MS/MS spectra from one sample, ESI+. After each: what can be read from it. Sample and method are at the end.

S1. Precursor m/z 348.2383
strong (>30%): 81.0700 [C6H9+] 95.0855 [C7H11+] 109.1012 [C8H13+] 151.1482 [C11H19+]
medium (5-30%): 67.0546 [C5H7+] 211.1693 [C13H23O2+]
weak (<5%): 69.0702 [C5H9+] 83.0856 96.0888 152.1513 169.1588 171.1376 175.1483 193.1589 289.1775 302.2483
Interpretation: C17H34NO6+; most likely C17H30O6 as [M+NH4]+. No structure assigned. Confidence 1.00. Elutes at 5.7 min.
Ranked candidates for C17H30O6 [M+NH4]+: (3,7-diacetyloxy-2,8-dimethylnonan-5-yl) acetate, CC(=O)OC(CC(OC(C)=O)C(C)C)CC(OC(C)=O)C(C)C (11%) | 2,2-bis(acetyloxymethyl)nonyl acetate, CCCCCCCC(COC(C)=O)(COC(C)=O)COC(C)=O (4%) | other (85%)

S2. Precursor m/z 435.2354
strong (>30%): 177.1638 [C13H21+] 375.2144 [C20H32NaO5+ loss of C2H4O2] 435.2354 [C22H36NaO7+ precursor]
medium (5-30%): 81.0700 [C6H9+] 93.0699 [C7H9+] 95.0855 [C7H11+] 107.0854 [C8H11+] 109.1011 [C8H13+] 121.1011 [C9H13+] 135.1166 [C10H15+] 149.1324 [C11H17+] 178.1671 315.1928 [C18H28NaO3+] 376.2178
weak (<5%): 67.0545 [C5H7+] 123.1167 [C9H15+] 133.1011 237.1855 [C15H25O2+]
Interpretation: C22H36NaO7+; most likely C22H36O7 as [M+Na]+. No structure assigned. Confidence 0.98. Elutes at 5.8 min.

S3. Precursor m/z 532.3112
strong (>30%): 89.0597 [C4H9O2+] 95.0855 [C7H11+] 119.0855 [C9H11+] 121.1012 [C9H13+] 133.1011 275.2002 [C18H27O2+]
medium (5-30%): 81.0700 [C6H9+] 93.0699 [C7H9+] 107.0855 [C8H11+] 135.1167 [C10H15+] 147.1167 [C11H15+] 159.1170 [C12H15+] 161.1324 [C12H17+] 173.1326 [C13H17+] 175.1481 [C13H19+] 215.1795 [C16H23+] 257.1896 [C18H25O+] 335.2211 [C20H31O4+]
Interpretation: C26H46NO10+; most likely C26H42O10 as [M+NH4]+. No structure assigned. Confidence 0.93. Elutes at 6.0 min.

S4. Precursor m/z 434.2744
strong (>30%): 81.0700 [C6H9+] 95.0855 [C7H11+] 107.0855 [C8H11+] 121.1012 [C9H13+] 135.1168 [C10H15+] 177.1638 [C13H21+]
medium (5-30%): 67.0545 [C5H7+] 69.0702 [C5H9+] 79.0544 [C6H7+] 83.0856 [C6H11+] 93.0699 [C7H9+] 109.1012 [C8H13+] 149.1325 [C11H17+] 178.1671 237.1848 [C15H25O2+] 297.2054 [C17H29O4+]
weak (<5%): 97.1011 [C7H13+] 357.2269 [C19H33O6+ loss of C2H7NO2]
Interpretation: C21H40NO8+; most likely C21H36O8 as [M+NH4]+. No structure assigned. Likely class: Carboxylic acids and derivatives. Confidence 1.00. Elutes at 6.0 min.

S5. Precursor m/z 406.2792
strong (>30%): 93.0699 [C7H9+] 107.0855 [C8H11+] 135.1168 [C10H15+] 213.1486 [C12H21O3+]
medium (5-30%): 67.0546 [C5H7+] 69.0338 [C4H5O+] 69.0702 [C5H9+] 79.0544 [C6H7+] 81.0700 [C6H9+] 95.0855 [C7H11+] 99.0803 [C6H11O+] 109.1013 [C8H13+] 113.0961 [C7H13O+] 149.1325 [C11H17+] 153.1275 [C10H17O+] 195.1382 [C12H19O2+] 255.1589 273.1695 [C14H25O5+]
Interpretation: C20H40NO7+; most likely C20H36O7 as [M+NH4]+. No structure assigned. Confidence 0.99. Elutes at 6.2 min.

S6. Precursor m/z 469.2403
strong (>30%): 133.1011 171.1380 [C10H19O2+] 409.2200 [C20H34NaO7+ loss of C2H4O2] 469.2417 [C22H38NaO9+ precursor]
medium (5-30%): 57.0704 [C4H9+] 67.0547 [C5H7+] 69.0339 [C4H5O+] 81.0700 [C6H9+] 89.0598 [C4H9O2+] 91.0543 [C7H7+] 105.0701 [C8H9+] 107.0856 [C8H11+] 151.1121 [C10H15O+] 172.1416 293.1349 [C14H22NaO5+] 349.1983 [C18H30NaO5+] 397.3105 405.1609
Interpretation: The ion is C22H38NaO9+. This ion alone may not settle the call. Confidence 0.95. Elutes at 5.7 min.

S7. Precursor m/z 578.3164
strong (>30%): 131.0855 [C10H11+] 145.1012 [C11H13+] 159.1168 [C12H15+] 201.1637 [C15H21+] 261.1846 [C17H25O2+]
medium (5-30%): 79.0544 [C6H7+] 81.0700 [C6H9+] 91.0542 [C7H7+] 93.0699 [C7H9+] 95.0855 [C7H11+] 105.0699 [C8H9+] 107.0855 [C8H11+] 117.0698 [C9H9+] 119.0855 [C9H11+] 121.1011 [C9H13+] 133.1011 147.1168 [C11H15+] 173.1325 [C13H17+]
Interpretation: C27H48NO12+; most likely C27H44O12 as [M+NH4]+. No structure assigned. Confidence 0.90. Elutes at 5.7 min.

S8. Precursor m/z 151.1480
strong (>30%): 67.0546 [C5H7+ loss of C6H12] 81.0700 [C6H9+ loss of C5H10] 95.0855 [C7H11+ loss of C4H8] 109.1011 [C8H13+ loss of C3H6] 128.0192
medium (5-30%): 69.0702 [C5H9+ loss of C6H10] 79.0180 86.9927 88.0231 97.0283 100.0243 105.0032 110.0600 118.0348 129.0205 146.0298 151.1481 [C11H19+ precursor]
weak (<5%): 87.0042
Interpretation: The ion is C11H19+. Confidence 1.00. Elutes at 5.8 min.

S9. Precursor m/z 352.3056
strong (>30%): 89.0597 133.0859 195.1227 [C8H19O5+]
medium (5-30%): 57.0704 [C4H9+] 71.0858 [C5H11+] 85.1013 [C6H13+] 107.0703 [C4H11O3+] 151.0965 [C6H15O4+] 177.1122 335.2791 [C18H39O5+ loss of NH3]
weak (<5%): 196.1260 311.1887
Interpretation: C18H42NO5+; most likely C18H38O5 as [M+NH4]+. No structure assigned. Likely class: Organooxygen compounds. Confidence 0.97. Elutes at 6.1 min.
Ranked candidates for C18H38O5 [M+NH4]+: 2-[2-[2-(2-decoxyethoxy)ethoxy]ethoxy]ethanol, CCCCCCCCCCOCCOCCOCCOCCO (37%) | 2-[2-[2-[2-(8-methylnonoxy)ethoxy]ethoxy]ethoxy]ethanol, CC(C)CCCCCCCOCCOCCOCCOCCO (5%) | other (58%)

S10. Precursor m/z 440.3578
strong (>30%): 59.0496 [C3H7O+]
medium (5-30%): 57.0703 [C4H9+] 115.1117 [C7H15O+] 117.0910 [C6H13O2+] 173.1537 [C10H21O2+] 372.1662 380.2105
weak (<5%): 81.0699 89.0599 93.0700 95.0855 299.2566 319.1872 320.1927 375.6687 379.2090 384.6749 385.1732
Interpretation: C22H50NO7+; most likely C22H46O7 as [M+NH4]+. No structure assigned. Likely class: Organooxygen compounds. Confidence 0.92. Elutes at 5.8 min.
Ranked candidates for C22H46O7 [M+NH4]+: CCCCOCC(C)OCC(C)OCC(C)OCC(C)OCC(C)OCC(C)O (29%) | CCCCOC(C)COC(C)COC(C)COC(C)COC(C)COC(C)CO (18%) | CC(C)COC(C)COC(C)COC(C)COC(C)COC(C)COC(C)CO (4%) | other (49%)

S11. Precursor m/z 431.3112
strong (>30%): 106.0499 [C3H8NO3+] 145.0608 [C5H9N2O3+]
medium (5-30%): 60.0448 [C2H6NO+] 81.0700 [C6H9+] 95.0855 [C7H11+] 97.1012 [C7H13+] 116.0342 [C4H6NO3+] 121.1011 [C9H13+] 163.0712 [C5H11N2O4+] 217.1951 [C16H25+] 233.2262 [C17H29+] 280.2630 [C18H34NO+] 298.2733 [C18H36NO2+] 326.2686 [C19H36NO3+] 395.2905 [C22H39N2O4+ loss of 2 H2O] 413.3010 [C22H41N2O5+ loss of H2O]
weak (<5%): 83.0856 [C6H11+] 135.1168 [C10H15+]
Interpretation: C22H43N2O6+; most likely C22H42N2O6 as [M+H]+. No structure assigned. Likely class: Carboxylic acids and derivatives. Confidence 0.98. Elutes at 6.2 min.
Ranked candidates for C22H42N2O6 [M+H]+: N-3-hydroxy-13-methyl-hexadecanoyl glycyl-serine, CC(C)CCCCCCCCCCCC(O)CC(=O)NCC(=O)NC(CO)C(=O)O (30%) | CCCCCCCCCCCCCCC(O)CC(=O)NCC(=O)NC(CO)C(=O)O (in silico) (3%) | CCCC(C)CCCCCCCCCC(O)CC(=O)NCC(=O)NC(CO)C(=O)O (3%) | other (64%)

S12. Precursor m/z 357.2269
strong (>30%): 79.0544 [C6H7+] 81.0700 [C6H9+] 93.0699 [C7H9+] 95.0855 [C7H11+] 107.0855 [C8H11+] 121.1011 [C9H13+] 135.1167 [C10H15+] 177.1637 [C13H21+]
medium (5-30%): 55.0547 [C4H7+] 57.0703 [C4H9+] 67.0545 [C5H7+] 69.0701 [C5H9+] 83.0856 [C6H11+] 97.1012 [C7H13+] 99.0803 [C6H11O+] 109.1011 [C8H13+] 149.1325 [C11H17+] 237.1847 [C15H25O2+]
Interpretation: C19H33O6+; most likely C19H32O6 as [M+H]+. No structure assigned. Confidence 0.98. Elutes at 6.0 min.

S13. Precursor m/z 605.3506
strong (>30%): 89.0597 [C4H9O2+] 605.3517 [C28H54NaO12+ precursor]
medium (5-30%): 57.0703 [C4H9+] 71.0858 [C5H11+] 73.0286 [C3H5O2+] 87.0441 [C4H7O2+] 133.0860 177.1127 [C8H17O4+] 547.3448 556.3506 556.8520
weak (<5%): 81.0699 [C6H9+] 85.1012 [C6H13+] 95.0856 [C7H11+] 199.1694 [C12H23O2+] 275.1100 [C10H20NaO7+] 289.2161 [C19H29O2+] 319.1367 [C12H24NaO8+]
Interpretation: C28H54NaO12+; most likely C28H54O12 as [M+Na]+. No structure assigned. Confidence 0.92. Elutes at 5.9 min.
Ranked candidates for C28H54O12 [M+Na]+: CCCCCCCCCC(=O)OCCOCCOCCOCCOCCOCCOCCOCCOCC(=O)O (43%) | other (57%)

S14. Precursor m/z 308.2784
strong (>30%): 89.0597 151.0966 [C6H15O4+]
medium (5-30%): 57.0704 [C4H9+] 71.0858 [C5H11+] 85.1013 [C6H13+] 107.0702 [C4H11O3+] 133.0859
weak (<5%): 152.1000 291.2527
Interpretation: C16H38NO4+; most likely C16H34O4 as [M+NH4]+. No structure assigned. Likely class: Organooxygen compounds. Confidence 0.97. Elutes at 6.1 min.
Ranked candidates for C16H34O4 [M+NH4]+: 2-[2-(2-decoxyethoxy)ethoxy]ethanol, CCCCCCCCCCOCCOCCOCCO (49%) | 2-[2-[2-(8-methylnonoxy)ethoxy]ethoxy]ethanol, CC(C)CCCCCCCOCCOCCOCCO (14%) | 2-[2-[2-(3-methylnonoxy)ethoxy]ethoxy]ethanol, CCCCCCC(C)CCOCCOCCOCCO (6%) | 2-[2-[2-(7-methylnonoxy)ethoxy]ethoxy]ethanol, CCC(C)CCCCCCOCCOCCOCCO (4%) | other (27%)

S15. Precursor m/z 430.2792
strong (>30%): 81.0700 [C6H9+] 95.0855 [C7H11+] 107.0854 [C8H11+] 109.1013 [C8H13+] 119.0855 [C9H11+] 121.1011 [C9H13+] 133.1011 135.1170 [C10H15+] 145.1012 [C11H13+] 147.1169 [C11H15+] 149.1324 [C11H17+] 159.1169 [C12H15+] 165.0912 [C10H13O2+] 175.1482 [C13H19+] 215.1797 [C16H23+] 233.1901 [C16H25O+] 293.2102 [C18H29O3+] 403.1997
Interpretation: C22H40NO7+; most likely C22H36O7 as [M+NH4]+. No structure assigned. Confidence 0.97. Elutes at 5.8 min.

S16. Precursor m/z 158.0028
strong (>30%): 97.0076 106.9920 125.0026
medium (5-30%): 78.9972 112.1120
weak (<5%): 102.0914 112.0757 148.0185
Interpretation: Unassigned. Elutes at 5.8 min.

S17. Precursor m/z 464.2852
strong (>30%): 69.0338 [C4H5O+] 133.1011 151.1118 [C10H15O+] 271.1536 [C14H23O5+]
medium (5-30%): 67.0545 [C5H7+] 81.0700 [C6H9+] 91.0542 [C7H7+] 93.0699 [C7H9+] 105.0699 [C8H9+] 107.0855 [C8H11+] 111.0803 [C7H11O+] 129.0546 [C6H9O3+] 211.1329 [C12H19O3+] 401.1670
weak (<5%): 79.0543 109.1012 [C8H13+] 123.1168 [C9H15+] 272.1571
Interpretation: C22H42NO9+; most likely C22H38O9 as [M+NH4]+. No structure assigned. Confidence 0.99. Elutes at 5.8 min.

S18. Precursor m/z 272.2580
strong (>30%): 254.2478 [C16H32NO+ loss of H2O] 272.2581 [C16H34NO2+ precursor]
medium (5-30%): 86.0602 [C4H8NO+] 100.0757 [C5H10NO+] 255.2509
weak (<5%): 57.0704 81.0701 88.0758 95.0856 118.0864 212.2377
Interpretation: C16H34NO2+; most likely C16H33NO2 as [M+H]+. No structure assigned. Confidence 0.81. Elutes at 5.7 min.
Ranked candidates for C16H33NO2 [M+H]+: CCCCCCCCCCCCN1CCOC(O)C1 (in silico) (11%) | other (89%)

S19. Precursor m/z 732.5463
strong (>30%): 59.0496 [C3H7O+] 117.0910 [C6H13O2+]
medium (5-30%): 57.0340 [C3H5O+] 115.0754 [C6H11O2+] 175.1329 [C9H19O3+]
weak (<5%): 87.0441 [C4H7O2+] 89.0597 99.0805 133.0859 171.1380 [C10H19O2+] 233.1747 [C12H25O4+] 401.1668 [C15H29O12+] 447.3469
Interpretation: C36H74O13, seen as [M+NH4]+; assigned to PPG (12), CC(O)COC(C)COC(C)COC(C)COC(C)COC(C)COC(C)COC(C)COC(C)COC(C)COC(C)COC(C)CO. Likely class: Organooxygen compounds. Confidence 0.95. Elutes at 5.7 min.
Ranked candidates for C36H74O13 [M+NH4]+: PPG (12), CC(O)COC(C)COC(C)COC(C)COC(C)COC(C)COC(C)COC(C)COC(C)COC(C)COC(C)COC(C)CO (95%) | other (5%)

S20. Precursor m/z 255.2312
strong (>30%): 55.0547 [C4H7+] 57.0703 [C4H9+] 69.0702 [C5H9+] 71.0858 [C5H11+] 81.0700 [C6H9+] 83.0856 [C6H11+] 85.1012 [C6H13+] 93.0699 [C7H9+] 95.0855 [C7H11+] 97.0648 [C6H9O+] 97.1012 [C7H13+] 107.0855 [C8H11+] 109.1012 [C8H13+] 121.1012 [C9H13+] 135.1168 [C10H15+] 149.1326 163.1482 219.2108 [C16H27+ loss of 2 H2O]
Interpretation: The ion is C16H31O2+. Likely class: Fatty Acyls. Confidence 1.00. Elutes at 6.1 min.

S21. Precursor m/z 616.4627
strong (>30%): 89.0597 [C4H9O2+] 133.0859
medium (5-30%): 57.0704 [C4H9+] 71.0858 [C5H11+] 73.0287 73.0651 [C4H9O+] 85.1013 [C6H13+] 87.0441 [C4H7O2+] 177.1122 [C8H17O4+]
weak (<5%): 69.0703 [C5H9+] 80.0546 90.0629 95.0857 102.0675 117.0910 [C6H13O2+] 131.0705 [C6H11O3+] 221.1379 [C10H21O5+] 447.3471
Interpretation: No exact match. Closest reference: Polidocanol, CCCCCCCCCCCCOCCOCCOCCOCCOCCOCCOCCOCCOCCO ([M+NH4]+ 600.4681), shifted by +15.9949 (+O). Formula C30H62O11, [M+NH4]+. Likely change: an extra oxygen (hydroxylated or oxidized form). The link is tentative. Elutes at 6.1 min.

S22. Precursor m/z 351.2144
strong (>30%): 291.1926 [C16H28NaO3+ loss of C2H4O2] 351.2146 [C18H32NaO5+ precursor]
medium (5-30%): 81.0700 [C6H9+] 89.0598 95.0855 [C7H11+] 109.1013 [C8H13+] 135.1168 [C10H15+] 191.1794 [C14H23+] 209.1901 [C14H25O+] 231.1719 [C14H24NaO+]
weak (<5%): 57.0704 [C4H9+] 67.0545 [C5H7+] 71.0858 [C5H11+] 90.9766 107.0855 [C8H11+] 121.1012 [C9H13+] 149.1322 [C11H17+] 292.1958
Interpretation: C18H32NaO5+; most likely C18H32O5 as [M+Na]+. No structure assigned. Confidence 0.97. Elutes at 6.2 min.

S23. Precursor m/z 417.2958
strong (>30%): 106.0498 [C3H8NO3+] 145.0608 [C5H9N2O3+]
medium (5-30%): 60.0448 [C2H6NO+] 81.0700 [C6H9+] 83.0856 [C6H11+] 95.0855 [C7H11+] 97.1011 [C7H13+] 116.0342 [C4H6NO3+] 121.1012 [C9H13+] 135.1167 [C10H15+] 163.0713 [C5H11N2O4+] 237.2212 [C16H29O+] 266.2474 [C17H32NO+] 284.2578 [C17H34NO2+] 312.2525 [C18H34NO3+] 381.2749 [C21H37N2O4+ loss of 2 H2O] 399.2853 [C21H39N2O5+ loss of H2O]
weak (<5%): 107.0854 [C8H11+]
Interpretation: C21H41N2O6+; most likely C21H40N2O6 as [M+H]+. No structure assigned. Likely class: Carboxylic acids and derivatives. Confidence 1.00. Elutes at 5.9 min.
Ranked candidates for C21H40N2O6 [M+H]+: CCCCCCCCCCCCCC(O)CC(=O)NCC(=O)NC(CO)C(=O)O (in silico) (15%) | CC(C)CCCCCCCCCCC(O)CC(=O)NCC(=O)NC(CO)C(=O)O (in silico) (6%) | other (79%)

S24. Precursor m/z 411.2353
strong (>30%): 351.2142 [C18H32NaO5+ loss of C2H4O2] 411.2353 [C20H36NaO7+ precursor]
medium (5-30%): 79.0544 [C6H7+] 93.0698 [C7H9+] 107.0855 [C8H11+] 135.1167 [C10H15+] 153.1274 [C10H17O+] 213.1485 [C12H21O3+] 291.1924 [C16H28NaO3+]
weak (<5%): 57.0703 [C4H9+] 67.0546 [C5H7+] 69.0702 [C5H9+] 81.0700 [C6H9+] 95.0855 [C7H11+] 97.0648 [C6H9O+] 109.1012 [C8H13+] 295.1513 [C14H24NaO5+] 352.2177
Interpretation: C20H36NaO7+; most likely C20H36O7 as [M+Na]+. No structure assigned. Confidence 0.99. Elutes at 6.1 min.

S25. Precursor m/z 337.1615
strong (>30%): 277.1409 [C14H22NaO4+ loss of C2H4O2] 277.1768 337.1619 [C16H26NaO6+ precursor]
medium (5-30%): 73.0287 [C3H5O2+] 81.0701 [C6H9+] 93.0699 [C7H9+] 95.0855 [C7H11+] 107.0855 [C8H11+] 133.1011 135.1170 [C10H15+] 149.1325 [C11H17+] 151.1117 [C10H15O+] 171.1380 [C10H19O2+] 195.1381 [C12H19O2+]
weak (<5%): 67.0546 [C5H7+] 109.1012 [C8H13+] 121.1012 [C9H13+] 123.1169 [C9H15+]
Interpretation: C16H26NaO6+; most likely C16H26O6 as [M+Na]+. No structure assigned. Confidence 0.94. Elutes at 5.7 min.

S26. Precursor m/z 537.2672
strong (>30%): 89.0597 [C4H9O2+] 417.2247 477.2448 [C24H38NaO8+ loss of C2H4O2] 537.2666 [C26H42NaO10+ precursor]
medium (5-30%): 57.0704 [C4H9+] 73.0285 [C3H5O2+] 81.0700 [C6H9+] 87.0441 [C4H7O2+] 93.0699 [C7H9+] 95.0855 [C7H11+] 107.0855 [C8H11+] 119.0855 [C9H11+] 121.1009 [C9H13+] 133.0860 133.1009 177.1120 [C8H17O4+] 275.1989 357.2042 [C20H30NaO4+]
Interpretation: C26H42NaO10+; most likely C26H42O10 as [M+Na]+. No structure assigned. Confidence 0.98. Elutes at 6.0 min.

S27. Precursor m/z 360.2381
strong (>30%): 81.0700 [C6H9+] 95.0855 [C7H11+] 107.0855 [C8H11+] 121.1012 [C9H13+] 163.1482 [C12H19+]
medium (5-30%): 67.0545 [C5H7+] 79.0543 [C6H7+] 83.0856 [C6H11+] 93.0699 [C7H9+] 109.1011 [C8H13+] 123.1170 [C9H15+] 135.1166 [C10H15+] 151.1480 [C11H19+] 181.1580 [C12H21O+] 187.1479 [C14H19+] 205.1586 223.1694 [C14H23O2+] 283.1896 [C16H27O4+ loss of C2H7NO2]
Interpretation: C18H34NO6+; most likely C18H30O6 as [M+NH4]+. No structure assigned. Confidence 0.99. Elutes at 5.8 min.

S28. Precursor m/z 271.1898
strong (>30%): 81.0700 [C6H9+] 95.0855 [C7H11+] 109.1012 [C8H13+]
medium (5-30%): 67.0546 [C5H7+] 69.0338 [C4H5O+] 151.1482 [C11H19+]
weak (<5%): 69.0702 83.0856 96.0888
Interpretation: C15H27O4+; most likely C15H26O4 as [M+H]+. No structure assigned. Confidence 0.90. Elutes at 5.8 min.

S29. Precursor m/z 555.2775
strong (>30%): 69.0338 [C4H5O+] 93.0699 [C7H9+] 117.0699 [C9H9+] 133.1012 159.1169 [C12H15+] 177.1273 [C12H17O+] 495.2566 [C24H40NaO9+ loss of C2H4O2] 555.2772 [C26H44NaO11+ precursor]
medium (5-30%): 57.0703 [C4H9+] 81.0700 [C6H9+] 89.0597 [C4H9O2+] 91.0542 [C7H7+] 95.0855 [C7H11+] 105.0699 [C8H9+] 107.0855 [C8H11+] 131.0855 [C10H11+] 133.0858 435.2356
Interpretation: The ion is C26H44NaO11+. This ion alone may not settle the call. Confidence 0.94. Elutes at 6.0 min.

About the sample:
Species: Homo sapiens
MS platform: Q Exactive
Study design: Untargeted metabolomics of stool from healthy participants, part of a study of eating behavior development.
Material: stool
Method: C18 RP-UHPLC, Q Exactive, positive mode
Extract: ethanol-water (9:1)
Clinical group: healthy
Dataset: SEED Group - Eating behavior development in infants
Keywords: Metabolomics
Accession: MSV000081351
